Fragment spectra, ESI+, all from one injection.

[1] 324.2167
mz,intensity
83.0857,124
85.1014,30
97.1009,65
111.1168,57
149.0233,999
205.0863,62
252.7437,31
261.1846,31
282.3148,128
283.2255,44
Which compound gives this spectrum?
C18H30NO4+; most likely C18H26O4 as [M+NH4]+. No structure assigned. Likely class: Benzene and substituted derivatives. Confidence 0.92. Retention 5.4 min.
Fragment ions: 83.0857 = C6H11+; 97.1009 = C7H13+; 111.1168 = C8H15+; 149.0233 = C8H5O3+

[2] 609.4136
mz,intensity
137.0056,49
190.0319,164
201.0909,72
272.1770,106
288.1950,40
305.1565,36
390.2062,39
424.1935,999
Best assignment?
Unassigned. Retention 5.4 min.

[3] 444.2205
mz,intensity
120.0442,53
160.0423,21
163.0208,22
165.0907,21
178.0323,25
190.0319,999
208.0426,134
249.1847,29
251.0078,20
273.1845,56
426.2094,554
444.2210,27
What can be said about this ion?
C25H34NO4S+; most likely C25H33NO4S as [M+H]+. No structure assigned. Confidence 0.97. Retention 5.4 min.
Fragment ions: 120.0442 = C7H6NO+; 190.0319 = C10H8NOS+; 208.0426 = C10H10NO2S+; 273.1845 = C18H25O2+; 426.2094 = C25H32NO3S+; 444.2210 = C25H34NO4S+ precursor

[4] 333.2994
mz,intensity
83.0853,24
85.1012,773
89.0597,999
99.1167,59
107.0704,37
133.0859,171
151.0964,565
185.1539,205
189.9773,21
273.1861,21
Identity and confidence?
The ion is C19H41O4+. Likely class: Organooxygen compounds. Confidence 1.00. Retention 5.4 min.
Fragment ions: 85.1012 = C6H13+; 99.1167 = C7H15+; 151.0964 = C6H15O4+

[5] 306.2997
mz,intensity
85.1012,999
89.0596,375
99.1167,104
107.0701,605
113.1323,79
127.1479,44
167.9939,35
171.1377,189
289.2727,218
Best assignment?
C17H40NO3+; most likely C17H36O3 as [M+NH4]+. No structure assigned. Likely class: Organooxygen compounds. Confidence 0.93. Retention 5.5 min.
Fragment ions: 85.1012 = C6H13+; 99.1167 = C7H15+; 107.0701 = C4H11O3+; 113.1323 = C8H17+; 127.1479 = C9H19+; 289.2727 = C17H37O3+
Chance of each structure for C17H36O3 [M+NH4]+: 0.16 2-(2-tridecoxyethoxy)ethanol, CCCCCCCCCCCCCOCCOCCO; 0.08 2-[2-(11-methyldodecoxy)ethoxy]ethanol, CC(C)CCCCCCCCCCOCCOCCO; 0.03 CCC(C)CCCCCCCCCOCCOCCO (in silico); 0.73 other

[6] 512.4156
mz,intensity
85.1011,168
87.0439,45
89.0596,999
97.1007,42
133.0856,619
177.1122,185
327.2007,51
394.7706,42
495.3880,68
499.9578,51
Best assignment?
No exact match. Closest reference: Polidocanol, CCCCCCCCCCCCOCCOCCOCCOCCOCCOCCOCCOCCOCCO ([M+NH4]+ 600.4681), shifted by -88.0524 (-C4H8O2). That gives C26H54O8 ([M+NH4]+). Treat the relationship as a lead only. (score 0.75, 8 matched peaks). Retention 5.5 min.
Fragment ions: 85.1011 = C6H13+; 87.0439 = C4H7O2+; 89.0596 = C4H9O2+; 97.1007 = C7H13+; 133.0856 = C6H13O3+; 177.1122 = C8H17O4+; 327.2007 = C14H31O8+; 495.3880 = C26H55O8+

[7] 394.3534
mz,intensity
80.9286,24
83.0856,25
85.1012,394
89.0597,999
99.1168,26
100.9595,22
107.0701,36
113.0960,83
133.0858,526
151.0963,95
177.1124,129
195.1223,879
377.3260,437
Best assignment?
C21H48NO5+; most likely C21H44O5 as [M+NH4]+. No structure assigned. Likely class: Organooxygen compounds. Confidence 0.95. Retention 5.5 min.
Fragment ions: 85.1012 = C6H13+; 113.0960 = C7H13O+; 151.0963 = C6H15O4+; 195.1223 = C8H19O5+; 377.3260 = C21H45O5+
Chance of each structure for C21H44O5 [M+NH4]+: 0.13 2-[2-[2-(2-tridecoxyethoxy)ethoxy]ethoxy]ethanol, CCCCCCCCCCCCCOCCOCCOCCOCCO; 0.06 2-[2-[2-(2-tridecan-7-yloxyethoxy)ethoxy]ethoxy]ethanol, CCCCCCC(CCCCCC)OCCOCCOCCOCCO; 0.04 CCCCCCCCCCCC(C)OCCOCCOCCOCCO (in silico); 0.77 other

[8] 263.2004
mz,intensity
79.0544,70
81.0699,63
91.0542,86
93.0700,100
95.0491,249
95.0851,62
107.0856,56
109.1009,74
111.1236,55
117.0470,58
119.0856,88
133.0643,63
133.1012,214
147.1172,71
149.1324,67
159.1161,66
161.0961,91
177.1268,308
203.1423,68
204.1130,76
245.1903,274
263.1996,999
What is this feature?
The ion is C17H27O2+. Confidence 1.00. Retention 5.5 min.
Fragment ions: 79.0544 = C6H7+; 81.0699 = C6H9+; 91.0542 = C7H7+; 93.0700 = C7H9+; 95.0491 = C6H7O+; 95.0851 = C7H11+; 107.0856 = C8H11+; 109.1009 = C8H13+; 119.0856 = C9H11+; 133.0643 = C9H9O+; 133.1012 = C10H13+; 147.1172 = C11H15+; 149.1324 = C11H17+; 159.1161 = C12H15+; 161.0961 = C11H13O+; 177.1268 = C12H17O+; 203.1423 = C14H19O+; 245.1903 = C17H25O+; 263.1996 = C17H27O2+ precursor

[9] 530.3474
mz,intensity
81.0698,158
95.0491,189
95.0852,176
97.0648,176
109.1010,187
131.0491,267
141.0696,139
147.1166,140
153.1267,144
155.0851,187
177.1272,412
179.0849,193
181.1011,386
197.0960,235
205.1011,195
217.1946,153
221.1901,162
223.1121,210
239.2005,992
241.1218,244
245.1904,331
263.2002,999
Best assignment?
C31H48NO6+; most likely C31H44O6 as [M+NH4]+. No structure assigned. Confidence 0.92. Retention 5.5 min.
Fragment ions: 81.0698 = C6H9+; 95.0491 = C6H7O+; 95.0852 = C7H11+; 97.0648 = C6H9O+; 109.1010 = C8H13+; 131.0491 = C9H7O+; 141.0696 = C11H9+; 147.1166 = C11H15+; 153.1267 = C10H17O+; 155.0851 = C12H11+; 177.1272 = C12H17O+; 179.0849 = C14H11+; 181.1011 = C14H13+; 197.0960 = C14H13O+; 205.1011 = C16H13+; 217.1946 = C16H25+; 221.1901 = C15H25O+; 223.1121 = C16H15O+; 239.2005 = C15H27O2+; 241.1218 = C16H17O2+; 245.1904 = C17H25O+; 263.2002 = C17H27O2+

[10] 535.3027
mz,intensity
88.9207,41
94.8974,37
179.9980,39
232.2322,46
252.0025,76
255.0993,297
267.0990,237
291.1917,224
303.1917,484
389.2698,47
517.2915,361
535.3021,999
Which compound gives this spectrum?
C31H44NaO6+; most likely C31H44O6 as [M+Na]+. No structure assigned. Confidence 0.90. Retention 5.5 min.
Fragment ions: 255.0993 = C14H16NaO3+; 267.0990 = C15H16NaO3+; 291.1917 = C16H28NaO3+; 303.1917 = C17H28NaO3+; 389.2698 = C24H37O4+; 517.2915 = C31H42NaO5+; 535.3021 = C31H44NaO6+ precursor

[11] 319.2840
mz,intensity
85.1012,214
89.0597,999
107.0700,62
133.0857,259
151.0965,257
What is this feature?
[M+H]+ of C18H38O4. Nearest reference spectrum Triethylene Glycol Monododecyl Ether, CCCCCCCCCCCCOCCOCCOCCO; the fit is partial, so an isomer is as likely. Branching and double-bond position are not determined by this spectrum. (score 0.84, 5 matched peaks). Retention 5.5 min.
Fragment ions: 85.1012 = C6H13+; 107.0700 = C4H11O3+; 151.0965 = C6H15O4+

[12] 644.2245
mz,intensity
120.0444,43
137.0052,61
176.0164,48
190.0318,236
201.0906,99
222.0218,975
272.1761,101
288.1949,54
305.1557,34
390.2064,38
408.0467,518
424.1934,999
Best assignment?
Unknown. Retention 5.5 min.

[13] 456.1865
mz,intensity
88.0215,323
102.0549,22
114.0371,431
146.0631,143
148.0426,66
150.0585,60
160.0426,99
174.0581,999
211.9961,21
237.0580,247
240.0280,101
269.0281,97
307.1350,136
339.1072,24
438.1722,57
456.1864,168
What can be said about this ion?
Unknown. Retention 5.5 min.

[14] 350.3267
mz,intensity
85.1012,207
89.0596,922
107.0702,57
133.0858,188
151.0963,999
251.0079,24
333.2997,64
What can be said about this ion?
C19H44NO4+; most likely C19H40O4 as [M+NH4]+. No structure assigned. Likely class: Organooxygen compounds. Confidence 0.94. Retention 5.5 min.
Fragment ions: 85.1012 = C6H13+; 107.0702 = C4H11O3+; 151.0963 = C6H15O4+; 333.2997 = C19H41O4+
Chance of each structure for C19H40O4 [M+NH4]+: 0.50 2-[2-(2-tridecoxyethoxy)ethoxy]ethanol, CCCCCCCCCCCCCOCCOCCOCCO; 0.09 2-[2-(2-tridecan-2-yloxyethoxy)ethoxy]ethanol, CCCCCCCCCCCC(C)OCCOCCOCCO; 0.41 other

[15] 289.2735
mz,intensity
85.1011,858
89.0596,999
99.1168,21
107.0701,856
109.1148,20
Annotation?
C17H37O3+; most likely C17H36O3 as [M+H]+. No structure assigned. Confidence 0.98. Retention 5.5 min.
Fragment ions: 85.1011 = C6H13+; 107.0701 = C4H11O3+

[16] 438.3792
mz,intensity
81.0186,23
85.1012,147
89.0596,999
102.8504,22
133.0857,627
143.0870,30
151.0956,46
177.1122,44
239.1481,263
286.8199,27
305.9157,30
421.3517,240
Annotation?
C23H52NO6+; most likely C23H48O6 as [M+NH4]+. No structure assigned. Likely class: Organooxygen compounds. Confidence 0.97. Retention 5.6 min.
Fragment ions: 85.1012 = C6H13+; 151.0956 = C6H15O4+; 239.1481 = C10H23O6+; 421.3517 = C23H49O6+
Chance of each structure for C23H48O6 [M+NH4]+: 0.30 2-[2-[2-[2-(2-tridecoxyethoxy)ethoxy]ethoxy]ethoxy]ethanol, CCCCCCCCCCCCCOCCOCCOCCOCCOCCO; 0.70 other

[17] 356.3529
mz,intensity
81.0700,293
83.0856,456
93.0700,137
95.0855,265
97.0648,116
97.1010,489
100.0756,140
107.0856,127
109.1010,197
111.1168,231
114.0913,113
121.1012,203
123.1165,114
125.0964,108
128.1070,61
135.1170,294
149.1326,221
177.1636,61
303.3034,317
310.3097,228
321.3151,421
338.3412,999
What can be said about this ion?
The ion is C22H46NO2+. Likely class: Fatty Acyls. Confidence 1.00. Retention 5.6 min.
Fragment ions: 81.0700 = C6H9+; 83.0856 = C6H11+; 93.0700 = C7H9+; 95.0855 = C7H11+; 97.0648 = C6H9O+; 97.1010 = C7H13+; 100.0756 = C5H10NO+; 107.0856 = C8H11+; 109.1010 = C8H13+; 111.1168 = C8H15+; 114.0913 = C6H12NO+; 121.1012 = C9H13+; 123.1165 = C9H15+; 125.0964 = C8H13O+; 128.1070 = C7H14NO+; 135.1170 = C10H15+; 149.1326 = C11H17+; 177.1636 = C13H21+; 303.3034 = C22H39+; 310.3097 = C20H40NO+; 321.3151 = C22H41O+; 338.3412 = C22H44NO+

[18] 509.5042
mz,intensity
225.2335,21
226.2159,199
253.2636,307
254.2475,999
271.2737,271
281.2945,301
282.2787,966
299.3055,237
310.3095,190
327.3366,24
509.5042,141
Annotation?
C32H65N2O2+; most likely C32H64N2O2 as [M+H]+. No structure assigned. Likely class: Fatty Acyls. Confidence 0.94. Retention 5.6 min.
Fragment ions: 226.2159 = C14H28NO+; 253.2636 = C16H33N2+; 254.2475 = C16H32NO+; 271.2737 = C16H35N2O+; 281.2945 = C18H37N2+; 282.2787 = C18H36NO+; 299.3055 = C18H39N2O+; 310.3095 = C20H40NO+; 509.5042 = C32H65N2O2+ precursor
Chance of each structure for C32H64N2O2 [M+H]+: 0.50 N-[2-(tetradecanoylamino)ethyl]hexadecanamide, CCCCCCCCCCCCCCCC(=O)NCCNC(=O)CCCCCCCCCCCCC; 0.50 other

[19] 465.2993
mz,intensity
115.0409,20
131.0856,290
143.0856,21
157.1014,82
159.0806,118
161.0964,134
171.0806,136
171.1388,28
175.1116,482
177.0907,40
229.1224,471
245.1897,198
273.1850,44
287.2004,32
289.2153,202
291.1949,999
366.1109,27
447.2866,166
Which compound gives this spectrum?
Formula only (level 4): ion C30H41O4+; adduct uncertain. Retention 5.6 min.
Fragment ions: 131.0856 = C10H11+; 157.1014 = C12H13+; 159.0806 = C11H11O+; 161.0964 = C11H13O+; 171.0806 = C12H11O+; 175.1116 = C12H15O+; 229.1224 = C15H17O2+; 245.1897 = C17H25O+; 273.1850 = C18H25O2+; 289.2153 = C19H29O2+; 291.1949 = C18H27O3+

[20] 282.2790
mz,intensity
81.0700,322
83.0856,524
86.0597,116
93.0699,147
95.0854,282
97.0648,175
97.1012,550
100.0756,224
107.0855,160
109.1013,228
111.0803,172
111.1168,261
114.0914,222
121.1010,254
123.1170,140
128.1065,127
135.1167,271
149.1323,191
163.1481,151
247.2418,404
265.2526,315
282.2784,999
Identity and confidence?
The ion is C18H36NO+. Likely class: Fatty Acyls. Confidence 1.00. Retention 5.6 min.
Fragment ions: 81.0700 = C6H9+; 83.0856 = C6H11+; 86.0597 = C4H8NO+; 93.0699 = C7H9+; 95.0854 = C7H11+; 97.0648 = C6H9O+; 97.1012 = C7H13+; 100.0756 = C5H10NO+; 107.0855 = C8H11+; 109.1013 = C8H13+; 111.0803 = C7H11O+; 111.1168 = C8H15+; 114.0914 = C6H12NO+; 121.1010 = C9H13+; 123.1170 = C9H15+; 128.1065 = C7H14NO+; 135.1167 = C10H15+; 149.1323 = C11H17+; 247.2418 = C18H31+; 265.2526 = C18H33O+; 282.2784 = C18H36NO+ precursor

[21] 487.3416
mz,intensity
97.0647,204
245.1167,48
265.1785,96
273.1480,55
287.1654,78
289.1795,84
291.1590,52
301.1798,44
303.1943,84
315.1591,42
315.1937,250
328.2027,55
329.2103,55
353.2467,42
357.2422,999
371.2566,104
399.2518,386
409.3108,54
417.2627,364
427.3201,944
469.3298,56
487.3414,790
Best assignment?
The ion is C30H47O5+. Confidence 1.00. Retention 5.7 min.
Fragment ions: 97.0647 = C6H9O+; 245.1167 = C15H17O3+; 265.1785 = C16H25O3+; 273.1480 = C17H21O3+; 287.1654 = C18H23O3+; 289.1795 = C18H25O3+; 291.1590 = C17H23O4+; 301.1798 = C19H25O3+; 303.1943 = C19H27O3+; 315.1591 = C19H23O4+; 315.1937 = C20H27O3+; 329.2103 = C21H29O3+; 353.2467 = C24H33O2+; 357.2422 = C23H33O3+; 371.2566 = C24H35O3+; 399.2518 = C25H35O4+; 409.3108 = C28H41O2+; 417.2627 = C25H37O5+; 427.3201 = C28H43O3+; 469.3298 = C30H45O4+; 487.3414 = C30H47O5+ precursor

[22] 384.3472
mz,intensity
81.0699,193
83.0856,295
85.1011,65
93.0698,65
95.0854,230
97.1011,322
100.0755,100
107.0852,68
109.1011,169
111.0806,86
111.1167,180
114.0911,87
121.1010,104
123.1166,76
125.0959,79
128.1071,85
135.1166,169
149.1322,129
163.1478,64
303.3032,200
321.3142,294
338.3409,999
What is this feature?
C23H46NO3+; most likely C23H45NO3 as [M+H]+. No structure assigned. Confidence 0.98. Retention 5.8 min.
Fragment ions: 81.0699 = C6H9+; 83.0856 = C6H11+; 85.1011 = C6H13+; 93.0698 = C7H9+; 95.0854 = C7H11+; 97.1011 = C7H13+; 100.0755 = C5H10NO+; 107.0852 = C8H11+; 109.1011 = C8H13+; 111.0806 = C7H11O+; 111.1167 = C8H15+; 114.0911 = C6H12NO+; 121.1010 = C9H13+; 123.1166 = C9H15+; 125.0959 = C8H13O+; 128.1071 = C7H14NO+; 135.1166 = C10H15+; 149.1322 = C11H17+; 163.1478 = C12H19+; 303.3032 = C22H39+; 321.3142 = C22H41O+; 338.3409 = C22H44NO+
Chance of each structure for C23H45NO3 [M+H]+: 0.14 23-amino-23-oxotricosanoic acid, NC(=O)CCCCCCCCCCCCCCCCCCCCCC(=O)O; 0.86 other

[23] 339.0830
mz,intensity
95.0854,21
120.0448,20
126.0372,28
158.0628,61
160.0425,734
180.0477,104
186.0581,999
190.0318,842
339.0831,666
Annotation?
C15H18N2O3S2, [M+H]+: Pyochelin Methyl Ester or an isomer (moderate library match). COC(=O)C1CSC(C2CSC(c3ccccc3O)=N2)N1C. Class: Organic acids and derivatives / Carboxylic acids and derivatives. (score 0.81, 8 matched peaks). Retention 5.8 min.
Fragment ions: 120.0448 = C7H6NO+; 126.0372 = C6H8NS+; 158.0628 = C7H12NOS+; 160.0425 = C6H10NO2S+; 180.0477 = C9H10NOS+; 186.0581 = C8H12NO2S+; 190.0318 = C10H8NOS+; 339.0831 = C15H19N2O3S2+ precursor

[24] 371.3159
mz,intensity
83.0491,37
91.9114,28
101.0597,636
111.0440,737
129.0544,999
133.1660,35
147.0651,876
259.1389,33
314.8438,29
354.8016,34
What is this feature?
[M+H]+ of C22H42O4. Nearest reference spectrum Di(2-ethylhexyl) adipate, CCCCC(CC)COC(=O)CCCCC(=O)OCC(CC)CCCC; the fit is partial, so an isomer is as likely. (Lipids and lipid-like molecules / Fatty Acyls). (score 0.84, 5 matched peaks). Retention 5.9 min.
Fragment ions: 83.0491 = C5H7O+; 101.0597 = C5H9O2+; 111.0440 = C6H7O2+; 129.0544 = C6H9O3+; 147.0651 = C6H11O4+

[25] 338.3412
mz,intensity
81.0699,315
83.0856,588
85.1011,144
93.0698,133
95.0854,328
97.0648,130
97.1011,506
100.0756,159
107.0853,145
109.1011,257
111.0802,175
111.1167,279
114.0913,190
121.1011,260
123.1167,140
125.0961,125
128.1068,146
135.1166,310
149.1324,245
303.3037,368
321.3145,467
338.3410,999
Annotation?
The ion is C22H44NO+. Likely class: Fatty Acyls. Possibly formed in the source. Confidence 1.00. Retention 6.2 min.
Fragment ions: 81.0699 = C6H9+; 83.0856 = C6H11+; 85.1011 = C6H13+; 93.0698 = C7H9+; 95.0854 = C7H11+; 97.0648 = C6H9O+; 97.1011 = C7H13+; 100.0756 = C5H10NO+; 107.0853 = C8H11+; 109.1011 = C8H13+; 111.0802 = C7H11O+; 111.1167 = C8H15+; 114.0913 = C6H12NO+; 121.1011 = C9H13+; 123.1167 = C9H15+; 125.0961 = C8H13O+; 128.1068 = C7H14NO+; 135.1166 = C10H15+; 149.1324 = C11H17+; 303.3037 = C22H39+; 321.3145 = C22H41O+; 338.3410 = C22H44NO+ precursor

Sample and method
Species: Pseudomonas
Instrument: Q Exactive
Sample metadata: fraction: 15
Title: Fractions Pseudomonas
Keywords: Bioactivity guided fractionation
Accession: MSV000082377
